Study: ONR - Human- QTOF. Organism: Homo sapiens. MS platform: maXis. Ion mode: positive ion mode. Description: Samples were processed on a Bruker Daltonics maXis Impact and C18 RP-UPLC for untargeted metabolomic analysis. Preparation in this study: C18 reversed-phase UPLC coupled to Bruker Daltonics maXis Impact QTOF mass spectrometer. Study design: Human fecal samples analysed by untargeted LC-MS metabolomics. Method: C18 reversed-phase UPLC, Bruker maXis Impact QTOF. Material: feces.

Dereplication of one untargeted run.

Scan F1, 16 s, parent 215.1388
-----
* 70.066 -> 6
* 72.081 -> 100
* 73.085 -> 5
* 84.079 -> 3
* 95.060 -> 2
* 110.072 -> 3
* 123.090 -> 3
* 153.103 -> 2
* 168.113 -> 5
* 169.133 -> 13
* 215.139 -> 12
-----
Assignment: Likely formula C10H18N2O3 ([M+H]+, ion C10H19N2O3+). Class: Carboxylic acids and derivatives. (p = 0.92).
Peaks: 70.066: C4H8N+ | 72.081: C4H10N+ | 169.133: C9H17N2O+ (CH2O2 lost) | 215.139: C10H19N2O3+ precursor

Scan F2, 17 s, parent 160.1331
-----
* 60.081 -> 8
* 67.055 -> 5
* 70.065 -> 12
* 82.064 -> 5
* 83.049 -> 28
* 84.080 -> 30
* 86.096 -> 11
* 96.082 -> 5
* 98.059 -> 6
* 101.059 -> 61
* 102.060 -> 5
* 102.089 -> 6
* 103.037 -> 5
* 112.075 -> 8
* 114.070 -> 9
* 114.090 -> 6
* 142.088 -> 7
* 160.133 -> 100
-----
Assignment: Composition C8H18NO2+; not identified further. (p = 0.99).
Chance of each structure for C8H18NO2 [M]+: (2-hydroxy-4-oxopentyl)-trimethylazanium, CC(=O)CC(O)C[N+](C)(C)C: 31% | none of these: 69%
Peaks: 60.081: C3H10N+ | 67.055: C5H7+ (C3H11NO2 lost) | 70.065: C4H8N+ (C4H10O2 lost) | 82.064: C5H8N+ (C3H10O2 lost) | 83.049: C5H7O+ (C3H11NO lost) | 84.080: C5H10N+ (C3H8O2 lost) | 86.096: C5H12N+ (C3H6O2 lost) | 96.082: C6H10N+ (C2H8O2 lost) | 98.059: C5H8NO+ (C3H10O lost) | 101.059: C5H9O2+ (C3H9N lost) | 112.075: C6H10NO+ (C2H8O lost) | 114.090: C6H12NO+ (C2H6O lost) | 160.133: C8H18NO2+ precursor

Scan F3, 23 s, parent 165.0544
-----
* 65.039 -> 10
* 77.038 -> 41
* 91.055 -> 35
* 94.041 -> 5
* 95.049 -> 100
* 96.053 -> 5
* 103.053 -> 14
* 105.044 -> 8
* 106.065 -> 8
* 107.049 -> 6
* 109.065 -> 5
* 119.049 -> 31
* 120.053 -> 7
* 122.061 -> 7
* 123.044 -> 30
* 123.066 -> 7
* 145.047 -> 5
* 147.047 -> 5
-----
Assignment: Composition C9H9O3+; not identified further. (p = 1.00).
Peaks: 65.039: C5H5+ | 77.038: C6H5+ (C3H4O3 lost) | 91.055: C7H7+ (C2H2O3 lost) | 95.049: C6H7O+ (C3H2O2 lost) | 103.053: C8H7+ (CH2O3 lost) | 107.049: C7H7O+ (C2H2O2 lost) | 109.065: C7H9O+ (C2O2 lost) | 119.049: C8H7O+ (CH2O2 lost) | 123.044: C7H7O2+ (C2H2O lost)

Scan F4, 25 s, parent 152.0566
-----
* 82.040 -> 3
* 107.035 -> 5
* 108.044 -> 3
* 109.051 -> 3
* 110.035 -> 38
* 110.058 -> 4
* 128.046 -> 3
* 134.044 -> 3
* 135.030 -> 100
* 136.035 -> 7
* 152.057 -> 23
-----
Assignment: Composition C5H6N5O+; not identified further. Class: Imidazopyrimidines. (p = 1.00).
Peaks: 107.035: C4H3N4+ (CH3NO lost) | 110.035: C4H4N3O+ (CH2N2 lost) | 135.030: C5H3N4O+ (NH3 lost) | 152.057: C5H6N5O+ precursor

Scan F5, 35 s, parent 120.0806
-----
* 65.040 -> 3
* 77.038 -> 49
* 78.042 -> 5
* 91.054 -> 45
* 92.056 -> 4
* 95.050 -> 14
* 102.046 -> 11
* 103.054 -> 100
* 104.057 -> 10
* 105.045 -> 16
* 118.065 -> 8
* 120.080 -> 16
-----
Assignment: Composition C8H10N+; not identified further. (p = 1.00).
Peaks: 77.038: C6H5+ (C2H5N lost) | 91.054: C7H7+ (CH3N lost) | 103.054: C8H7+ (NH3 lost) | 120.080: C8H10N+ precursor

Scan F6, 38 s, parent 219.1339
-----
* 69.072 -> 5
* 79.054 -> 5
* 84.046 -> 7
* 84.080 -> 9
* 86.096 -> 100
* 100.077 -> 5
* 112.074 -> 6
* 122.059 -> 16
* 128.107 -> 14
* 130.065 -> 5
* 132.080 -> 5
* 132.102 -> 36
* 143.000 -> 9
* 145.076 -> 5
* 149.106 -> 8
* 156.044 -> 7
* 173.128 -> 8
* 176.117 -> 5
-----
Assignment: Likely formula C9H18N2O4 ([M+H]+, ion C9H19N2O4+). Class: Carboxylic acids and derivatives. (p = 0.98).
Chance of each structure for C9H18N2O4 [M+H]+: Serylleucine, CC(C)CC(NC(=O)C(N)CO)C(=O)O: 10% | Ser-Ile, CCC(C)C(NC(=O)C(N)CO)C(=O)O: 3% | none of these: 87%
Peaks: 79.054: C6H7+ | 84.046: C4H6NO+ | 84.080: C5H10N+ | 86.096: C5H12N+ | 100.077: C5H10NO+ | 122.059: C7H8NO+ (C2H11NO3 lost) | 128.107: C7H14NO+ (C2H5NO3 lost) | 130.065: C9H8N+ (H11NO4 lost) | 132.102: C6H14NO2+ (C3H5NO2 lost) | 173.128: C8H17N2O2+ (CH2O2 lost)

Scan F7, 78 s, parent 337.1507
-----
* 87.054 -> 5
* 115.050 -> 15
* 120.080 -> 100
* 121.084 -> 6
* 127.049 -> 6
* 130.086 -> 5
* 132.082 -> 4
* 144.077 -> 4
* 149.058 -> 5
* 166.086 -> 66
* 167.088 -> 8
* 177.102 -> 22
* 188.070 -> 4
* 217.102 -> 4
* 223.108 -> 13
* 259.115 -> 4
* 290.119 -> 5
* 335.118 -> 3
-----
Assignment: Likely formula C15H20N4O5 ([M+H]+, ion C15H21N4O5+). Class: Polypeptides. (p = 0.95).
Chance of each structure for C15H20N4O5 [M+H]+: NCC(=O)NCC(=O)NCC(=O)NC(Cc1ccccc1)C(=O)O (in silico): 22% | none of these: 78%
Peaks: 87.054: C3H7N2O+ | 115.050: C4H7N2O2+ | 120.080: C8H10N+ | 127.049: C5H7N2O2+ | 130.086: C6H12NO2+ | 144.077: C5H10N3O2+ | 166.086: C9H12NO2+ | 177.102: C10H13N2O+ | 223.108: C11H15N2O3+

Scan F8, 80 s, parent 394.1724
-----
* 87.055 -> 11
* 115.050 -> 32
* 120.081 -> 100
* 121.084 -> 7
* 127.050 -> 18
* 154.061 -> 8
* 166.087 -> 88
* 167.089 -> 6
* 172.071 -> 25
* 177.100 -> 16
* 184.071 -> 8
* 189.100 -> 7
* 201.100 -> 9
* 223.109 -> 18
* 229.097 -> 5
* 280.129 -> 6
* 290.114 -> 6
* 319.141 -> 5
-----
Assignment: Likely formula C17H23N5O6 ([M+H]+, ion C17H24N5O6+). Class: Polypeptides. (p = 0.98).
Chance of each structure for C17H23N5O6 [M+H]+: NCC(=O)NCC(=O)NCC(=O)NCC(=O)NC(Cc1ccccc1)C(=O)O (in silico): 22% | none of these: 78%
Peaks: 87.055: C3H7N2O+ | 115.050: C4H7N2O2+ | 120.081: C8H10N+ | 127.050: C5H7N2O2+ | 154.061: C6H8N3O2+ | 166.087: C9H12NO2+ | 172.071: C6H10N3O3+ | 184.071: C7H10N3O3+ | 229.097: C13H13N2O2+ | 280.129: C13H18N3O4+ | 290.114: C14H16N3O4+ | 319.141: C15H19N4O4+ (C2H5NO2 lost)

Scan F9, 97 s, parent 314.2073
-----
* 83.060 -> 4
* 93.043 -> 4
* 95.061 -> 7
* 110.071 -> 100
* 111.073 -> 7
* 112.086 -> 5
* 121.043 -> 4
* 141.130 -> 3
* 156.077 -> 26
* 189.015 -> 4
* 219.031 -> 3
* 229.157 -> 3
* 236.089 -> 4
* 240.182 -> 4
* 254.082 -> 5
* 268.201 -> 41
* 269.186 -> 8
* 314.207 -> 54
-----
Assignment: Composition C15H28N3O4+; not identified further. (p = 0.99).
Peaks: 83.060: C4H7N2+ | 93.043: C5H5N2+ | 95.061: C5H7N2+ | 110.071: C5H8N3+ | 112.086: C5H10N3+ | 156.077: C6H10N3O2+ | 268.201: C14H26N3O2+ (CH2O2 lost) | 269.186: C14H25N2O3+ (CH3NO lost) | 314.207: C15H28N3O4+ precursor

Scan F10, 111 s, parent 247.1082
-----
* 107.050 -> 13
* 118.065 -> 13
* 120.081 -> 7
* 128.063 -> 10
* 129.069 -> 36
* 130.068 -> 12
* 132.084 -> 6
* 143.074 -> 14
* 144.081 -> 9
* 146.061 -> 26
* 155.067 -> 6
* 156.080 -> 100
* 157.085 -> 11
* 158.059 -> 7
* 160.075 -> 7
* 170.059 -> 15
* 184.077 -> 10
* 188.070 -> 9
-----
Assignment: Likely formula C13H14N2O3 ([M+H]+, ion C13H15N2O3+). (p = 0.97).
Chance of each structure for C13H14N2O3 [M+H]+: O=C(O)C1Cc2c([nH]c3ccccc23)C(CO)N1: 38% | 3-(2-acetyl-1H-indol-3-yl)-2-aminopropanoic acid, CC(=O)c1[nH]c2ccccc2c1CC(N)C(=O)O: 4% | 3-(3-acetylindol-3-yl)-2-aminopropanoic acid, CC(=O)C1(CC(N)C(=O)O)C=Nc2ccccc21: 3% | none of these: 55%
Peaks: 107.050: C7H7O+ | 118.065: C8H8N+ | 120.081: C8H10N+ | 129.069: C10H9+ | 144.081: C10H10N+ | 146.061: C9H8NO+ | 156.080: C11H10N+ (C2H5NO3 lost) | 158.059: C10H8NO+ (C3H7NO2 lost) | 160.075: C10H10NO+ (C3H5NO2 lost) | 170.059: C11H8NO+ (C2H7NO2 lost) | 184.077: C12H10NO+ (CH5NO2 lost) | 188.070: C11H10NO2+ (C2H5NO lost)

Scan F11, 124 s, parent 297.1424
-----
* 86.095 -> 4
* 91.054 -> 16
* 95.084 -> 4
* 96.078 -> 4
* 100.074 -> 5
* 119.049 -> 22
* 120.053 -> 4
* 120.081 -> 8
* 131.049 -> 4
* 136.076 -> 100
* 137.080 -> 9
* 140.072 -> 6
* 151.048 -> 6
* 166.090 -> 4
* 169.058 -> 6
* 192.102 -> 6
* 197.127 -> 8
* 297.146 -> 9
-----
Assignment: Likely formula C14H20N2O5 ([M+H]+, ion C14H21N2O5+). Class: Carboxylic acids and derivatives. (p = 0.93).
Peaks: 91.054: C7H7+ | 95.084: C7H11+ | 100.074: C5H10NO+ | 119.049: C8H7O+ | 120.081: C8H10N+ | 136.076: C8H10NO+ | 140.072: C7H10NO2+ | 151.048: C7H7N2O2+ | 192.102: C11H14NO2+ | 197.127: C10H17N2O2+ | 297.146: C14H21N2O5+ precursor

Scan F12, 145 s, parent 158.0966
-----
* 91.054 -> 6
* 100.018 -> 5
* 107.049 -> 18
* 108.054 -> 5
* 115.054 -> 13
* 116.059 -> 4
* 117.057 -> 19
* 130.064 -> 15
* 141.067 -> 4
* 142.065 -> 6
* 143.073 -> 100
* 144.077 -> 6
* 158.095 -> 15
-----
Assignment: Composition C11H12N+; not identified further. May be an in-source fragment. (p = 1.00).
Peaks: 91.054: C7H7+ (C4H5N lost) | 115.054: C9H7+ (C2H5N lost) | 130.064: C9H8N+ (C2H4 lost) | 142.065: C10H8N+ (CH4 lost) | 158.095: C11H12N+ precursor

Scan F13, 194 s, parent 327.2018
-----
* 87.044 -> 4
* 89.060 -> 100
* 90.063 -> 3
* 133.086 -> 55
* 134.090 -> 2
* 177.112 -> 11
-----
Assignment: C14H30O8, seen as [M+H]+; assigned to heptaethylene glycol, OCCOCCOCCOCCOCCOCCOCCO. Class: Organooxygen compounds. (p = 0.99).
Chance of each structure for C14H30O8 [M+H]+: heptaethylene glycol, OCCOCCOCCOCCOCCOCCOCCO: 99% | none of these: 1%
Peaks: 89.060: C4H9O2+ | 133.086: C6H13O3+ | 177.112: C8H17O4+

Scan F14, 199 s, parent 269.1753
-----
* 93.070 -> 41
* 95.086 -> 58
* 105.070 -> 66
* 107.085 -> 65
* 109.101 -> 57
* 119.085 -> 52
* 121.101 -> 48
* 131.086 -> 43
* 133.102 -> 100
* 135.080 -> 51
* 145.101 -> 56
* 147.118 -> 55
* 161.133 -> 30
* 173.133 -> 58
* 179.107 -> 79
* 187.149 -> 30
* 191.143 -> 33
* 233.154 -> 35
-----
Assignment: Composition C15H25O4+; not identified further. Class: Prenol lipids. (p = 1.00).
Chance of each structure for C15H24O4 [M+H]+: Deoxydihydro-artemisinin, CC1CCC2C(C)C(O)OC3OC4(C)CCC1C32O4: 6% | CC1CCC2C(C)COC3OC4(C)CCC1C32OO4: 4% | none of these: 90%
Peaks: 93.070: C7H9+ | 95.086: C7H11+ | 105.070: C8H9+ | 107.085: C8H11+ | 109.101: C8H13+ | 119.085: C9H11+ | 121.101: C9H13+ | 131.086: C10H11+ | 133.102: C10H13+ | 135.080: C9H11O+ | 145.101: C11H13+ | 147.118: C11H15+ | 161.133: C12H17+ | 173.133: C13H17+ (C2H8O4 lost) | 179.107: C11H15O2+ (C4H10O2 lost) | 187.149: C14H19+ (CH6O4 lost) | 191.143: C13H19O+ (C2H6O3 lost) | 233.154: C15H21O2+ (2 H2O lost)

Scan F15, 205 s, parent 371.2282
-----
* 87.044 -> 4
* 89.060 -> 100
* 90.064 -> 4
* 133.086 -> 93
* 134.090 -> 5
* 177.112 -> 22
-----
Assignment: C16H34O9, seen as [M+H]+; assigned to Octaethylene glycol, OCCOCCOCCOCCOCCOCCOCCOCCO. Class: Organooxygen compounds. (p = 0.92).
Chance of each structure for C16H34O9 [M+H]+: Octaethylene glycol, OCCOCCOCCOCCOCCOCCOCCOCCO: 92% | none of these: 8%
Peaks: 87.044: C4H7O2+ | 89.060: C4H9O2+ | 133.086: C6H13O3+ | 177.112: C8H17O4+

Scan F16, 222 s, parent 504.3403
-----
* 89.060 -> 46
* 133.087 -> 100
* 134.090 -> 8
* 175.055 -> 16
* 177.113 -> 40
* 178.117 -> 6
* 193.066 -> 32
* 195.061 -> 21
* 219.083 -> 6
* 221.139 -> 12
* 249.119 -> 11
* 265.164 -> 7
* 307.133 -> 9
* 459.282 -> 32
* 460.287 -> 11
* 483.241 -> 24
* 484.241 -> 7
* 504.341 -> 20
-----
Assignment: Likely formula C22H46O11 ([M+NH4]+, ion C22H50NO11+). Class: Organooxygen compounds. (p = 0.91).
Chance of each structure for C22H46O11 [M+NH4]+: CCOCCOCCOCCOCCOCCOCCOCCOCCOCCOCCO: 43% | none of these: 57%
Peaks: 89.060: C4H9O2+ | 133.087: C6H13O3+ | 177.113: C8H17O4+ | 193.066: C14H9O+ | 221.139: C10H21O5+ | 265.164: C12H25O6+ | 459.282: C20H43O11+ (C2H7N lost) | 504.341: C22H50NO11+ precursor

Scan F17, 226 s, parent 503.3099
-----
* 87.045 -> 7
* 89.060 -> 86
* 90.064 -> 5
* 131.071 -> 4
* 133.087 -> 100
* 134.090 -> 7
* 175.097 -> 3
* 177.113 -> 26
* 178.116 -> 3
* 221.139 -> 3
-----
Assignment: C22H46O12, seen as [M+H]+; assigned to undecaethylene glycol, OCCOCCOCCOCCOCCOCCOCCOCCOCCOCCOCCO. Class: Organooxygen compounds. (p = 0.96).
Chance of each structure for C22H46O12 [M+H]+: undecaethylene glycol, OCCOCCOCCOCCOCCOCCOCCOCCOCCOCCOCCO: 96% | none of these: 4%
Peaks: 87.045: C4H7O2+ | 89.060: C4H9O2+ | 133.087: C6H13O3+ | 177.113: C8H17O4+

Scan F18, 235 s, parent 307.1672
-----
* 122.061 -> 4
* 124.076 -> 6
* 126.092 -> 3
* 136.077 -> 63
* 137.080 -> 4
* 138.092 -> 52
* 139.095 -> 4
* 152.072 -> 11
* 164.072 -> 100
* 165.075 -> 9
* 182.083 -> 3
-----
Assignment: Composition C16H23N2O4+; not identified further. (p = 0.99).
Peaks: 124.076: C7H10NO+ | 136.077: C8H10NO+ | 138.092: C8H12NO+ | 152.072: C8H10NO2+ | 164.072: C9H10NO2+

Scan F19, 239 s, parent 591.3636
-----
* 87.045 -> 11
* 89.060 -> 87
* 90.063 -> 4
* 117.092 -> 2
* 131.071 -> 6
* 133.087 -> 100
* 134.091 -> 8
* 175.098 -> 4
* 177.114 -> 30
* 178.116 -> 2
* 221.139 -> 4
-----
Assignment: C26H54O14, seen as [M+H]+; assigned to HO-PEG13-OH, OCCOCCOCCOCCOCCOCCOCCOCCOCCOCCOCCOCCOCCO. Class: Organooxygen compounds. (p = 0.96).
Chance of each structure for C26H54O14 [M+H]+: HO-PEG13-OH, OCCOCCOCCOCCOCCOCCOCCOCCOCCOCCOCCOCCOCCO: 96% | none of these: 4%
Peaks: 87.045: C4H7O2+ | 89.060: C4H9O2+ | 131.071: C6H11O3+ | 133.087: C6H13O3+ | 175.098: C8H15O4+ | 177.114: C8H17O4+

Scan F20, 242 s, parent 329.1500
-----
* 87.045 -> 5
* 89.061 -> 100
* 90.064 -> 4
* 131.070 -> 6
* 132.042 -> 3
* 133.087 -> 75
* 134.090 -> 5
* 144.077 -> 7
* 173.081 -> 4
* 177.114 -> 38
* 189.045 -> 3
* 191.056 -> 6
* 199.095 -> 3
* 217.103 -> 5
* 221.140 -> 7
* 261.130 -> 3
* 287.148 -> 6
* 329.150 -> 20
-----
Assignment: Composition C16H22N2NaO4+; not identified further. This ion alone may not settle the call. (p = 0.93).
Peaks: 87.045: C4H7O2+ | 131.070: C6H11O3+ | 144.077: C8H11NNa+ | 329.150: C16H22N2NaO4+ precursor

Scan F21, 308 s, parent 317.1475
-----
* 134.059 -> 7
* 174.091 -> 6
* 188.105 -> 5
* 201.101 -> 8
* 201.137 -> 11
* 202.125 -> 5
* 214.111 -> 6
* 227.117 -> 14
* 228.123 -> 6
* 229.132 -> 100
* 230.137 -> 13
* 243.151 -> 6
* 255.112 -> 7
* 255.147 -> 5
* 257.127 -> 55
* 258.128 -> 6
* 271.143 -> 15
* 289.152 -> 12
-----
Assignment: Likely formula C17H20N2O4 ([M+H]+, ion C17H21N2O4+). (p = 0.95).
Peaks: 134.059: C8H8NO+ | 174.091: C11H12NO+ | 188.105: C12H14NO+ | 201.101: C12H13N2O+ | 201.137: C13H17N2+ | 227.117: C14H15N2O+ (C3H6O3 lost) | 228.123: C11H18NO4+ (C6H3N lost) | 229.132: C14H17N2O+ (C3H4O3 lost) | 243.151: C15H19N2O+ (C2H2O3 lost) | 255.112: C15H15N2O2+ (C2H6O2 lost) | 255.147: C16H19N2O+ (CH2O3 lost) | 257.127: C15H17N2O2+ (C2H4O2 lost) | 271.143: C16H19N2O2+ (CH2O2 lost) | 289.152: C16H21N2O3+ (CO lost)

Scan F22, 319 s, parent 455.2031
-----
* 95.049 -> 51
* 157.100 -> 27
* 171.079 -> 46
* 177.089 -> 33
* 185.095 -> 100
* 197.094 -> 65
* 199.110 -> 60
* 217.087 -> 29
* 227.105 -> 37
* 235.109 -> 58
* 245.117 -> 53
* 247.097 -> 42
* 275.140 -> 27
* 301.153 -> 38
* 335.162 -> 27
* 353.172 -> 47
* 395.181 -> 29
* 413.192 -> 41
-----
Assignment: Composition C26H31O7+; not identified further. (p = 0.98).
Peaks: 95.049: C6H7O+ | 157.100: C12H13+ | 171.079: C12H11O+ | 177.089: C11H13O2+ | 185.095: C13H13O+ | 197.094: C14H13O+ | 199.110: C14H15O+ | 217.087: C13H13O3+ | 227.105: C15H15O2+ | 235.109: C17H15O+ | 245.117: C15H17O3+ | 247.097: C14H15O4+ | 275.140: C20H19O+ | 335.162: C22H23O3+ | 353.172: C22H25O4+ | 395.181: C24H27O5+ (C2H4O2 lost) | 413.192: C24H29O6+ (C2H2O lost)

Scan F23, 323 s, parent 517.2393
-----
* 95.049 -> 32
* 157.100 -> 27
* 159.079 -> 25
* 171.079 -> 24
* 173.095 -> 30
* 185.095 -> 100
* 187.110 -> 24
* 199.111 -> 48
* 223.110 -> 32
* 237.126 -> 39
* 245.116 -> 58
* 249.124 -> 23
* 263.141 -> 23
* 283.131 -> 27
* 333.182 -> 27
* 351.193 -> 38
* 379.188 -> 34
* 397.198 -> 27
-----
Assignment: Likely formula C28H36O9 ([M+H]+, ion C28H37O9+). (p = 0.96).
Peaks: 95.049: C6H7O+ | 157.100: C12H13+ | 159.079: C11H11O+ | 171.079: C12H11O+ | 173.095: C12H13O+ | 185.095: C13H13O+ | 187.110: C13H15O+ | 199.111: C14H15O+ | 223.110: C16H15O+ | 237.126: C17H17O+ | 245.116: C15H17O3+ | 263.141: C19H19O+ | 283.131: C18H19O3+ | 333.182: C23H25O2+ | 351.193: C23H27O3+ | 379.188: C24H27O4+ | 397.198: C24H29O5+

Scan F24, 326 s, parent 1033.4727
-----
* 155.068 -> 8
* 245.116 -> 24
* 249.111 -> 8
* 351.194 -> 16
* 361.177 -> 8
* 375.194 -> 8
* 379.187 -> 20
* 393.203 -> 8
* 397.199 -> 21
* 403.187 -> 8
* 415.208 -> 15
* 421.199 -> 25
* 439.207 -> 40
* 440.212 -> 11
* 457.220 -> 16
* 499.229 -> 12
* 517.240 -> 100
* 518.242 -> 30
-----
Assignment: Composition C56H73O18+; not identified further. (p = 0.98).
Peaks: 155.068: C8H11O3+ | 245.116: C15H17O3+ | 249.111: C14H17O4+ | 351.194: C23H27O3+ | 361.177: C24H25O3+ | 375.194: C25H27O3+ | 379.187: C24H27O4+ | 393.203: C25H29O4+ | 403.187: C26H27O4+

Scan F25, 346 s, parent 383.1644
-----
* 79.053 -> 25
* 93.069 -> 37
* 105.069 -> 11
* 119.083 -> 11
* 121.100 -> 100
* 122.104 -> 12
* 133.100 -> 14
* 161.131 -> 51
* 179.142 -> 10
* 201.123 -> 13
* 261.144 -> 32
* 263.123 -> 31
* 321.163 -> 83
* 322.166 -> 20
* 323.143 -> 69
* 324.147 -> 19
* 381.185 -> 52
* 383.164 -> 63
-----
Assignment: Likely formula C17H28O8 ([M+Na]+, ion C17H28NaO8+). Class: Carboxylic acids and derivatives. (p = 0.94).
Chance of each structure for C17H28O8 [M+Na]+: 4,6,8-triacetyloxynonan-2-yl acetate, CC(=O)OC(C)CC(CC(CC(C)OC(C)=O)OC(C)=O)OC(C)=O: 24% | [5-acetyloxy-3,3-bis(2-acetyloxyethyl)pentyl] acetate, CC(=O)OCCC(CCOC(C)=O)(CCOC(C)=O)CCOC(C)=O: 23% | [(2R,3R,4R,5S)-3,4,5-triacetyloxynonan-2-yl] acetate, CCCCC(OC(C)=O)C(OC(C)=O)C(OC(C)=O)C(C)OC(C)=O: 8% | none of these: 45%
Peaks: 201.123: C12H18NaO+ | 261.144: C14H22NaO3+ | 263.123: C13H20NaO4+ | 321.163: C16H26NaO5+ (CH2O3 lost) | 323.143: C15H24NaO6+ (C2H4O2 lost) | 383.164: C17H28NaO8+ precursor

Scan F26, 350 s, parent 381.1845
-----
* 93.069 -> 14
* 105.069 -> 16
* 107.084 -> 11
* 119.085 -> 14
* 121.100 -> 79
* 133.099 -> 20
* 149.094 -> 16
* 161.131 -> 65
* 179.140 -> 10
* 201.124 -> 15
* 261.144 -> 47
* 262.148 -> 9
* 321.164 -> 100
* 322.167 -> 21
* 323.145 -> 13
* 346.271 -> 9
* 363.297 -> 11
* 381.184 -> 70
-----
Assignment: Likely formula C18H30O7 ([M+Na]+, ion C18H30NaO7+). (p = 0.97).
Peaks: 93.069: C7H9+ | 149.094: C8H14NaO+ | 179.140: C10H20NaO+ | 201.124: C12H18NaO+ | 261.144: C14H22NaO3+ | 321.164: C16H26NaO5+ (C2H4O2 lost) | 381.184: C18H30NaO7+ precursor

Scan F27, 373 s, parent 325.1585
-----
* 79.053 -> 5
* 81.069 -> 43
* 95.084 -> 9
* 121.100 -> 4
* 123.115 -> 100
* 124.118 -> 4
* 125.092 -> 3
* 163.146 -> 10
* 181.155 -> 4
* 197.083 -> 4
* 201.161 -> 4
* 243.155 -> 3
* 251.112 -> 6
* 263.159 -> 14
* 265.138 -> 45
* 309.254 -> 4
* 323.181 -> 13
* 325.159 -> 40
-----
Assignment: Likely formula C15H26O6 ([M+Na]+, ion C15H26NaO6+). Class: Carboxylic acids and derivatives. (p = 0.94).
Chance of each structure for C15H26O6 [M+Na]+: (3,6-diacetyloxy-2,4-dimethylheptyl) acetate, CC(=O)OCC(C)C(OC(C)=O)C(C)CC(C)OC(C)=O: 5% | [(3R,4S,6R)-4,6-diacetyloxy-7-methyloctan-3-yl] acetate, CCC(OC(C)=O)C(CC(OC(C)=O)C(C)C)OC(C)=O: 4% | CCCCCC(OC(C)=O)C(CCOC(C)=O)OC(C)=O (in silico): 3% | none of these: 88%
Peaks: 181.155: C10H22NaO+ | 263.159: C14H24NaO3+ (CH2O3 lost) | 265.138: C13H22NaO4+ (C2H4O2 lost) | 325.159: C15H26NaO6+ precursor

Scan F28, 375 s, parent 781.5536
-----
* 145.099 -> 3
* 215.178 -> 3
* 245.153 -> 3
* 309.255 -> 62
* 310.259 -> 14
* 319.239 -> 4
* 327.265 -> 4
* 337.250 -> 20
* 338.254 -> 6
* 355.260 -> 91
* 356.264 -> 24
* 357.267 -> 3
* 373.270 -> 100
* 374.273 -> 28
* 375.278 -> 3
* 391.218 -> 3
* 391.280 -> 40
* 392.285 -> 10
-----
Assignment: Composition C48H77O8+; not identified further. Class: Steroids and steroid derivatives. (p = 1.00).
Peaks: 309.255: C23H33+ | 337.250: C24H33O+ | 355.260: C24H35O2+ | 373.270: C24H37O3+ | 391.280: C24H39O4+

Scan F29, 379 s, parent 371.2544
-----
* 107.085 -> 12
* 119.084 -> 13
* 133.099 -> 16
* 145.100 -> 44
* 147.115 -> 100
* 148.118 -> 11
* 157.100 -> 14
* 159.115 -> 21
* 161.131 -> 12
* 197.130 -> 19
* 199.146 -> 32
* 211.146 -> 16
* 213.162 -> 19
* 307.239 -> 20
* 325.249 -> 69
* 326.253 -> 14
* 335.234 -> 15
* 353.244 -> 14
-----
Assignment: Composition C24H35O3+; not identified further. Class: Steroids and steroid derivatives. (p = 1.00).
Chance of each structure for C24H34O3 [M+H]+: CC(CCC(=O)O)C1CCC2C3C=CC4C=CCCC4(C)C3CC(=O)C12C (in silico): 10% | 3-Oxo-5beta-chola-8(14),11-dien-24-oic Acid, CC(CCC(=O)O)C1CCC2=C3CCC4CC(=O)CCC4(C)C3C=CC21C: 4% | none of these: 86%
Peaks: 107.085: C8H11+ | 119.084: C9H11+ | 133.099: C10H13+ | 145.100: C11H13+ | 147.115: C11H15+ | 157.100: C12H13+ | 159.115: C12H15+ | 161.131: C12H17+ | 199.146: C15H19+ | 211.146: C16H19+ | 213.162: C16H21+ | 307.239: C23H31+ (CH2O2 + H2O lost) | 325.249: C23H33O+ (CH2O2 lost) | 335.234: C24H31O+ (2 H2O lost) | 353.244: C24H33O2+ (H2O lost)
